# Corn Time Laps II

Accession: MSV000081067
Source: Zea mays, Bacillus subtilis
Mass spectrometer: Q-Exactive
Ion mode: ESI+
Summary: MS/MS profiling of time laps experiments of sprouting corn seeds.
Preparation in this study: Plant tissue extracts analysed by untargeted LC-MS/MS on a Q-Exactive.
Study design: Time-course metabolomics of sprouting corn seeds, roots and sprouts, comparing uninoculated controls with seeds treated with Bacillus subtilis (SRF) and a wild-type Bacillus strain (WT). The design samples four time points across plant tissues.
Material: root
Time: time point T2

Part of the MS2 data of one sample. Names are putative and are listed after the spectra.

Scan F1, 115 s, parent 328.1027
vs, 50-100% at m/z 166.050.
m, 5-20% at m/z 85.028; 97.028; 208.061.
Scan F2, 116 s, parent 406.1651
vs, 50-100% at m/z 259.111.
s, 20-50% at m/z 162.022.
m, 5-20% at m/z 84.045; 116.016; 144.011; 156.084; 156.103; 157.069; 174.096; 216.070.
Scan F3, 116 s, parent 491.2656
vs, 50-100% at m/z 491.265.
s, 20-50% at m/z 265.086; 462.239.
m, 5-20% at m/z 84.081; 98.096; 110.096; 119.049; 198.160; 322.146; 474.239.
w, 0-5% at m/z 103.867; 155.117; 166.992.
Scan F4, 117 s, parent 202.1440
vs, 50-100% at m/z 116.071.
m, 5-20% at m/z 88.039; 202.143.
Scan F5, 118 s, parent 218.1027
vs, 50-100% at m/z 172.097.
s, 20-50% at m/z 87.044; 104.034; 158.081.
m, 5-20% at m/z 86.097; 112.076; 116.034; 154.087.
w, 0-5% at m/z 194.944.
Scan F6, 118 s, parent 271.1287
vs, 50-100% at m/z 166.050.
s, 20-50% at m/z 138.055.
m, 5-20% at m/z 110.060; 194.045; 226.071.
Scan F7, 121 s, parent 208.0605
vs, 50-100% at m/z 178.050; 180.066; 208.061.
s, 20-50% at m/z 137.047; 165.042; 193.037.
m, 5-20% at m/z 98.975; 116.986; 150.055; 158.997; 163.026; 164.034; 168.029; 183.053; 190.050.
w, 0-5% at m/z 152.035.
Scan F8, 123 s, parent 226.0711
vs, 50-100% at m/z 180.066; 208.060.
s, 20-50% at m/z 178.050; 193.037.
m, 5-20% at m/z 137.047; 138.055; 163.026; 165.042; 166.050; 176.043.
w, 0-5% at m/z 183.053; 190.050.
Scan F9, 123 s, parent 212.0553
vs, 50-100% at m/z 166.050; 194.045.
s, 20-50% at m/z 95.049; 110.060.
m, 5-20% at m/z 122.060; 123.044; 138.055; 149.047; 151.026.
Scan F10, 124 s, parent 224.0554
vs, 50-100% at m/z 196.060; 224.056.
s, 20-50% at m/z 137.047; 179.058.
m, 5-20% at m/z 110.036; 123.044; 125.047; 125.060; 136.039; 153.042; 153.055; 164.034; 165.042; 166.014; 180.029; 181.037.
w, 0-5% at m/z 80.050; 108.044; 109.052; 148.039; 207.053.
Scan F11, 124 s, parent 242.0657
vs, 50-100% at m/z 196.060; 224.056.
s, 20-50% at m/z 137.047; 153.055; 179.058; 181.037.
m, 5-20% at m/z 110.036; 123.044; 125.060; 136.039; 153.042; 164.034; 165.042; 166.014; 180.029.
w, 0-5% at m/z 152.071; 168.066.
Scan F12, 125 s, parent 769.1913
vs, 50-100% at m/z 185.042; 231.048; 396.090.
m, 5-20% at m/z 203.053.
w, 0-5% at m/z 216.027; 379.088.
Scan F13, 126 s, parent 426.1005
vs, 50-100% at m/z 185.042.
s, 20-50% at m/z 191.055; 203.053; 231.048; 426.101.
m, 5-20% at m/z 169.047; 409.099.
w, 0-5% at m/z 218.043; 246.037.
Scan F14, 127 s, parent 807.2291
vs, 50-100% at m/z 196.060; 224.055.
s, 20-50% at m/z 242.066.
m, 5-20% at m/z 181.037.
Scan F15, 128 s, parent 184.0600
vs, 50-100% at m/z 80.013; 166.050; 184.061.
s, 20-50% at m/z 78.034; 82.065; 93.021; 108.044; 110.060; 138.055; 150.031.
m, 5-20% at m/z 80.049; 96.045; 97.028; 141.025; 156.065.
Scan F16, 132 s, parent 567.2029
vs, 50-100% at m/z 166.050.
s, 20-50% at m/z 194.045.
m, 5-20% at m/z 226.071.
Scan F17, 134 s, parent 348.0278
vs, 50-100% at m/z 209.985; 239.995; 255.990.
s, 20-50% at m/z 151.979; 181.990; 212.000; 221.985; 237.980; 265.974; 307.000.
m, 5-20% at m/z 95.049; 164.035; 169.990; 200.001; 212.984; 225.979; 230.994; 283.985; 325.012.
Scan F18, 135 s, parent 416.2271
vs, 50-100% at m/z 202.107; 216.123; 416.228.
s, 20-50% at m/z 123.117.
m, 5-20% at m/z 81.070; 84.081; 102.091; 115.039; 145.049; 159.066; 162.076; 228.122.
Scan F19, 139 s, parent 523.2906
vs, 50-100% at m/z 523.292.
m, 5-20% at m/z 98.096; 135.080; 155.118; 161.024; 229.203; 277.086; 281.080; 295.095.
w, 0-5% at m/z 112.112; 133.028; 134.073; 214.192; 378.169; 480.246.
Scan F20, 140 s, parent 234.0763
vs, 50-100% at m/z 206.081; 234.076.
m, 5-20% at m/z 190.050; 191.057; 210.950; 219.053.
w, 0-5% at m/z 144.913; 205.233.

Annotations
F1 (328.1027): Ion formula C14H18NO8+; adduct and structure open.
Peak assignments: 85.028: C4H5O2+; 97.028: C5H5O2+; 166.050: C8H8NO3+; 208.061: C10H10NO4+
F2 (406.1651): Ion C16H28N3O7S+, likely [M+H]+ of C16H27N3O7S; structure open. Class: Carboxylic acids and derivatives.
Peak assignments: 84.045: C4H6NO+; 116.016: C4H6NOS+; 144.011: C5H6NO2S+; 156.084: C8H14NS+; 156.103: C8H14NO2+; 157.069: C8H13OS+; 162.022: C5H8NO3S+; 216.070: C9H14NO3S+; 259.111: C11H19N2O3S+
Possible structures for C16H27N3O7S [M+H]+ (probability): CCCC(CC=O)SCC(NC(=O)CCC(N)C(=O)O)C(=O)NCC(=O)O 37%; none of these 63%
F3 (491.2656): Ion C28H35N4O4+, likely [M+H]+ of C28H34N4O4; structure open.
Peak assignments: 84.081: C5H10N+; 98.096: C6H12N+; 110.096: C7H12N+; 119.049: C8H7O+; 155.117: C8H15N2O+; 198.160: C10H20N3O+; 265.086: C17H13O3+; 322.146: C20H20NO3+; 462.239: C27H32N3O4+; 474.239: C28H32N3O4+; 491.265: C28H35N4O4+ (precursor)
F4 (202.1440): Ion formula C10H20NO3+; adduct and structure open.
Peak assignments: 88.039: C3H6NO2+; 116.071: C5H10NO2+; 202.143: C10H20NO3+ (precursor)
F5 (218.1027): Ion C9H16NO5+, likely [M+H]+ of C9H15NO5; structure open. Class: Carboxylic acids and derivatives.
Peak assignments: 86.097: C5H12N+; 87.044: C4H7O2+; 104.034: C3H6NO3+; 112.076: C6H10NO+; 116.034: C4H6NO3+; 154.087: C8H12NO2+; 158.081: C7H12NO3+; 172.097: C8H14NO3+
Possible structures for C9H15NO5 [M+H]+ (probability): 2-[(2-carboxyacetyl)amino]-3-methylpentanoic acid, CCC(C)C(NC(=O)CC(=O)O)C(=O)O (in silico) 12%; 2-[(2-carboxyacetyl)amino]-4-methylpentanoic acid, CC(C)CC(NC(=O)CC(=O)O)C(=O)O (in silico) 3%; none of these 85%
F6 (271.1287): Best ion formula, uncertain: C12H19N2O5+.
Peak assignments: 110.060: C6H8NO+; 138.055: C7H8NO2+; 166.050: C8H8NO3+; 194.045: C9H8NO4+; 226.071: C10H12NO5+
Possible structures for C12H15NO5 [M+NH4]+ (probability): CCOC1Oc2cc(OC)ccc2N(OC)C1=O (in silico) 11%; none of these 89%
F7 (208.0605): Ion formula C10H10NO4+; adduct and structure open.
Peak assignments: 137.047: C7H7NO2+•; 150.055: C8H8NO2+; 152.035: C7H6NO3+; 163.026: C8H5NO3+•; 164.034: C8H6NO3+; 165.042: C8H7NO3+•; 168.029: C7H6NO4+; 178.050: C9H8NO3+; 180.066: C9H10NO3+; 183.053: C8H9NO4+•; 190.050: C10H8NO3+; 193.037: C9H7NO4+•; 208.061: C10H10NO4+ (precursor)
F8 (226.0711): Ion formula C10H12NO5+; adduct and structure open.
Peak assignments: 138.055: C7H8NO2+; 166.050: C8H8NO3+; 178.050: C9H8NO3+; 180.066: C9H10NO3+; 190.050: C10H8NO3+; 193.037: C9H7NO4+•; 208.060: C10H10NO4+
F9 (212.0553): Ion formula C9H10NO5+; adduct and structure open. Class: Benzoxazines.
Peak assignments: 95.049: C6H7O+; 110.060: C6H8NO+; 122.060: C7H8NO+; 123.044: C7H7O2+; 138.055: C7H8NO2+; 166.050: C8H8NO3+; 194.045: C9H8NO4+
F10 (224.0554): Ion formula C10H10NO5+; adduct and structure open.
Peak assignments: 80.050: C5H6N+; 108.044: C6H6NO+; 110.036: C6H6O2+•; 123.044: C7H7O2+; 125.060: C7H9O2+; 136.039: C7H6NO2+; 137.047: C7H7NO2+•; 148.039: C8H6NO2+; 153.042: C7H7NO3+•; 153.055: C8H9O3+; 164.034: C8H6NO3+; 166.014: C7H4NO4+; 179.058: C9H9NO3+•; 180.029: C8H6NO4+; 181.037: C8H7NO4+•; 196.060: C9H10NO4+; 224.056: C10H10NO5+ (precursor)
F11 (242.0657): Ion formula C10H12NO6+; adduct and structure open.
Peak assignments: 123.044: C7H7O2+; 125.060: C7H9O2+; 136.039: C7H6NO2+; 137.047: C7H7NO2+•; 152.071: C8H10NO2+; 153.055: C8H9O3+; 164.034: C8H6NO3+; 166.014: C7H4NO4+; 168.066: C8H10NO3+; 179.058: C9H9NO3+•; 180.029: C8H6NO4+; 181.037: C8H7NO4+•; 196.060: C9H10NO4+; 224.056: C10H10NO5+
F12 (769.1913): Ion formula C30H38N2NaO20+; adduct and structure open.
Peak assignments: 185.042: C6H10NaO5+; 203.053: C6H12NaO6+; 216.027: C9H7NNaO4+; 231.048: C7H12NaO7+; 396.090: C15H19NNaO10+
F13 (426.1005): Ion C16H21NNaO11+, likely [M+Na]+ of C16H21NO11; structure open. Class: Organooxygen compounds.
Peak assignments: 169.047: C6H10NaO4+; 185.042: C6H10NaO5+; 191.055: C7H11O6+; 203.053: C6H12NaO6+; 218.043: C9H9NNaO4+; 231.048: C7H12NaO7+; 246.037: C10H9NNaO5+; 426.101: C16H21NNaO11+ (precursor)
Possible structures for C16H21NO11 [M+Na]+ (probability): COc1ccc2c(c1OC)OC(OC1OC(CO)C(O)C(O)C1O)C(=O)N2O 46%; COc1ccc2c(c1)OC(O)(C1(O)C(O)OC(CO)C(O)C1O)C(=O)N2OC 5%; COc1cc2c(cc1OC)N(O)C(=O)C(OC1OC(CO)C(O)C(O)C1O)O2 (in silico) 4%; COc1c(CO)ccc2c1OC(OC1OC(CO)C(O)C(O)C1O)C(=O)N2O 4%; none of these 41%
F14 (807.2291): Ion formula C32H43N2O22+; adduct and structure open. Class: Organooxygen compounds.
Peak assignments: 196.060: C9H10NO4+; 224.055: C10H10NO5+; 242.066: C10H12NO6+
Possible structures for C16H21NO11 [2M+H]+ (probability): COc1ccc2c(c1OC)OC(OC1OC(CO)C(O)C(O)C1O)C(=O)N2O 30%; none of these 70%
F15 (184.0600): Ion C8H10NO4+, likely [M+H]+ of C8H9NO4; structure open.
Peak assignments: 78.034: C5H4N+; 80.013: C4H2NO+; 80.049: C5H6N+; 82.065: C5H8N+; 93.021: C5H3NO+•; 96.045: C5H6NO+; 97.028: C5H5O2+; 108.044: C6H6NO+; 110.060: C6H8NO+; 138.055: C7H8NO2+; 150.031: C8H6O3+•; 156.065: C7H10NO3+; 166.050: C8H8NO3+; 184.061: C8H10NO4+ (precursor)
F16 (567.2029): Ion C22H35N2O15+, likely [M+NH4]+ of C22H31NO15; structure open. Class: Benzoxazines.
Peak assignments: 166.050: C8H8NO3+; 194.045: C9H8NO4+; 226.071: C10H12NO5+
Possible structures for C22H31NO15 [M+NH4]+ (probability): COc1ccc2c(c1)OC(OC1OC(CO)C(O)C(OC3OC(CO)C(O)C(O)C3O)C1O)C(=O)N2OC (in silico) 7%; COc1ccc2c(c1)OC(OC1OC(COC3OC(CO)C(O)C(O)C3O)C(O)C(O)C1O)C(=O)N2OC (in silico) 5%; COc1ccc2c(c1)OC(OC1OC(CO)C(OC3OC(CO)C(O)C(O)C3O)C(O)C1O)C(=O)N2OC (in silico) 4%; none of these 84%
F17 (348.0278): Not annotated.
F18 (416.2271): Ion C20H34NO8+, likely [M+H]+ of C20H33NO8; structure open.
Peak assignments: 81.070: C6H9+; 84.081: C5H10N+; 102.091: C5H12NO+; 115.039: C5H7O3+; 123.117: C9H15+; 145.049: C6H9O4+; 159.066: C7H11O4+; 162.076: C6H12NO4+; 202.107: C9H16NO4+; 216.123: C10H18NO4+; 228.122: C11H18NO4+; 416.228: C20H34NO8+ (precursor)
F19 (523.2906): Ion C29H39N4O5+, likely [M+H]+ of C29H38N4O5; structure open.
Peak assignments: 98.096: C6H12N+; 112.112: C7H14N+; 133.028: C8H5O2+; 134.073: C9H10O+•; 135.080: C9H11O+; 155.118: C8H15N2O+; 161.024: C9H5O3+; 214.192: C11H24N3O+; 229.203: C11H25N4O+; 277.086: C18H13O3+; 281.080: C17H13O4+; 523.292: C29H39N4O5+ (precursor)
Possible structures for C29H38N4O5 [M+H]+ (probability): Ephedradine B, COc1cc(C2Oc3ccc4cc3C2C(=O)N2CCCCNCCCNC4CC(O)=NCCC2)ccc1O 11%; COc1cc2cc3c1OC(c1ccc(O)cc1)C3C(=O)N1CCCCNCCCNC2CC(=O)NCCC1 6%; COc1ccc(C2Oc3c(O)cc4cc3C2C(=O)N2CCCCNCCCNC4CC(=O)NCCC2)cc1 (in silico) 5%; none of these 78%
F20 (234.0763): Ion formula C12H12NO4+; adduct and structure open.
Peak assignments: 190.050: C10H8NO3+; 206.081: C11H12NO3+; 219.053: C11H9NO4+•; 234.076: C12H12NO4+ (precursor)
